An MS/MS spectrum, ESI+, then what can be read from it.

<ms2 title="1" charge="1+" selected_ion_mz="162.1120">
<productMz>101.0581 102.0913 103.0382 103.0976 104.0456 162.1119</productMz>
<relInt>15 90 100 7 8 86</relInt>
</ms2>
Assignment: Assigned ions: 103.0382 C4H7O3+, 102.0913 C5H12NO+. The ion is C7H16NO3+. Estimated probability 1.00. Retention time: 16 s.

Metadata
Source given for the study: animalia
MS platform: maXis
Preparation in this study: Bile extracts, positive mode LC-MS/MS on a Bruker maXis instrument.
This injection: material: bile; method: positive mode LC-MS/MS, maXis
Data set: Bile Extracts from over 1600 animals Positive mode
Keywords: Bile Acids, Animals, Bile Salts
